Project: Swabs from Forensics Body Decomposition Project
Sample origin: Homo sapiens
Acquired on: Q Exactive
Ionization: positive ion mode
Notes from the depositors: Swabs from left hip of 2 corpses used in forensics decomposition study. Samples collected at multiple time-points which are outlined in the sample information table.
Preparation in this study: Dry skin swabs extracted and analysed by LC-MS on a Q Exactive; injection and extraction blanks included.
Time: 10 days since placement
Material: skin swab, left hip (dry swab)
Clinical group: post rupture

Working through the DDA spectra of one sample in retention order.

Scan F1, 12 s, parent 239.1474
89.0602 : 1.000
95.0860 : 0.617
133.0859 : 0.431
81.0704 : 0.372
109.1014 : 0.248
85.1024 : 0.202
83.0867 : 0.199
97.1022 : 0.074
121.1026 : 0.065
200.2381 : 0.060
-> Ion formula C10H23O6+; adduct and structure open. Class: Organooxygen compounds. May be an in-source fragment. Estimated probability 0.98.
Assigned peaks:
109.1014 C8H13+
97.1022 C7H13+
95.0860 C7H11+
89.0602 C4H9O2+
81.0704 C6H9+

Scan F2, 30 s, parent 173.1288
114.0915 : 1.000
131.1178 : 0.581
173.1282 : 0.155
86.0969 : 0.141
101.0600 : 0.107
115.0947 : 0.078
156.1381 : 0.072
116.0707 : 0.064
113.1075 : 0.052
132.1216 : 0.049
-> Ion formula C8H17N2O2+; adduct and structure open. Estimated probability 1.00.
Assigned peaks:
173.1282 C8H17N2O2+ (precursor)
131.1178 C6H15N2O+ loss of C2H2O
116.0707 C5H10NO2+ loss of C3H7N
114.0915 C6H12NO+ loss of C2H5NO
113.1075 C6H13N2+ loss of C2H4O2
101.0600 C5H9O2+ loss of C3H8N2
86.0969 C5H12N+ loss of C3H5NO2

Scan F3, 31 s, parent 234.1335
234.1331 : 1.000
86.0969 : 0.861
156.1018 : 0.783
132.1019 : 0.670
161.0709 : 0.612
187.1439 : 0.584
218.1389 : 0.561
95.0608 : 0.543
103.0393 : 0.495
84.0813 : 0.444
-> C10H20NO5+; most likely C10H19NO5 as [M+H]+. No structure assigned. Estimated probability 0.91.
Chance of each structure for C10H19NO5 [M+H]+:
0.14 CC(C)CC(NC(C(=O)O)C(C)O)C(=O)O
0.08 CC(C)CC(NC(=O)CC(O)CO)C(=O)O (in silico)
0.06 CCC(C)C(NC(=O)CC(O)CO)C(=O)O (in silico)
0.72 none of these
Assigned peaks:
234.1331 C10H20NO5+ (precursor)
156.1018 C8H14NO2+ loss of C2H6O3
132.1019 C6H14NO2+
103.0393 C4H7O3+
86.0969 C5H12N+
84.0813 C5H10N+

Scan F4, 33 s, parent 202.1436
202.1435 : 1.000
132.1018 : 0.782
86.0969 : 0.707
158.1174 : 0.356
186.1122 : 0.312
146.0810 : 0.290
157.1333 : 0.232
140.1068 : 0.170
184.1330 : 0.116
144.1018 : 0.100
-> Ion formula C10H20NO3+; adduct and structure open. Estimated probability 1.00.
Assigned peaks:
202.1435 C10H20NO3+ (precursor)
186.1122 C9H16NO3+ loss of CH4
184.1330 C10H18NO2+ loss of H2O
158.1174 C8H16NO2+ loss of C2H4O
146.0810 C6H12NO3+ loss of C4H8
144.1018 C7H14NO2+ loss of C3H6O
140.1068 C8H14NO+ loss of C2H6O2
132.1018 C6H14NO2+ loss of C4H6O
86.0969 C5H12N+

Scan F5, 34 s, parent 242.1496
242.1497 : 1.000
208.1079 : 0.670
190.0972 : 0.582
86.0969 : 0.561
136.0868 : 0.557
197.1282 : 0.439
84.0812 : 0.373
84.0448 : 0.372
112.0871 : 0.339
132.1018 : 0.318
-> Best ion formula, uncertain: C11H20N3O3+. Estimated probability 0.89.
Assigned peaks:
242.1497 C11H20N3O3+ (precursor)
208.1079 C10H14N3O2+ loss of CH6O
197.1282 C10H17N2O2+ loss of CH3NO
190.0972 C10H12N3O+ loss of CH8O2
136.0868 C7H10N3+
132.1018 C6H14NO2+
112.0871 C5H10N3+
86.0969 C5H12N+
84.0812 C5H10N+
84.0448 C4H6NO+

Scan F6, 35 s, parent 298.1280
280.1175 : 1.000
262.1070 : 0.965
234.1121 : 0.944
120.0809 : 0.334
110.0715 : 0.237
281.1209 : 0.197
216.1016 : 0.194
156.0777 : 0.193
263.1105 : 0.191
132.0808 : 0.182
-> C14H20NO6+; most likely C14H19NO6 as [M+H]+. No structure assigned. Class: Carboxylic acids and derivatives. Estimated probability 0.96.
Chance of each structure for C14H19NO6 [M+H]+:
0.24 O=C(O)C(Cc1ccccc1)NCC1(O)OCC(O)C1O
0.19 O=C(O)C(Cc1ccccc1)NCC(=O)C(O)C(O)CO
0.57 none of these
Assigned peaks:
280.1175 C14H18NO5+ loss of H2O
262.1070 C14H16NO4+ loss of 2 H2O
234.1121 C13H16NO3+ loss of CH2O2 + H2O
216.1016 C13H14NO2+ loss of CH6O4
132.0808 C9H10N+
120.0809 C8H10N+

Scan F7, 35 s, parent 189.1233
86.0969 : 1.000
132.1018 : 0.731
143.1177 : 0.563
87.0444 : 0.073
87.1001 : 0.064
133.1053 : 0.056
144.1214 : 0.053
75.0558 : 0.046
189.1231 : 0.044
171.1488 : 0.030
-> Ion formula C8H17N2O3+; adduct and structure open. Estimated probability 1.00.
Assigned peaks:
189.1231 C8H17N2O3+ (precursor)
143.1177 C7H15N2O+ loss of CH2O2
132.1018 C6H14NO2+ loss of C2H3NO
87.0444 C4H7O2+
86.0969 C5H12N+
75.0558 C2H7N2O+

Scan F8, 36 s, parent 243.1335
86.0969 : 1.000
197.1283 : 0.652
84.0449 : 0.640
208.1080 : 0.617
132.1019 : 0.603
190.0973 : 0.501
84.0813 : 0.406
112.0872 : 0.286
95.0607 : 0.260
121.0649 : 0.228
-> C11H19N2O4+; most likely C11H18N2O4 as [M+H]+. No structure assigned. Class: Carboxylic acids and derivatives. Estimated probability 0.92.
Chance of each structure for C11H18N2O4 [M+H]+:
0.22 Pyroglutamylleucine, CC(C)CC(NC(=O)C1CCC(=O)N1)C(=O)O
0.15 PyroglutamylIsoleucine, CCC(C)C(NC(=O)C1CCC(=O)N1)C(=O)O
0.05 2-[(5-oxopyrrolidine-2-carbonyl)amino]hexanoic acid, CCCCC(NC(=O)C1CCC(=O)N1)C(=O)O
0.58 none of these
Assigned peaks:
197.1283 C10H17N2O2+ loss of CH2O2
132.1019 C6H14NO2+
121.0649 C8H9O+
95.0607 C5H7N2+
86.0969 C5H12N+
84.0813 C5H10N+
84.0449 C4H6NO+
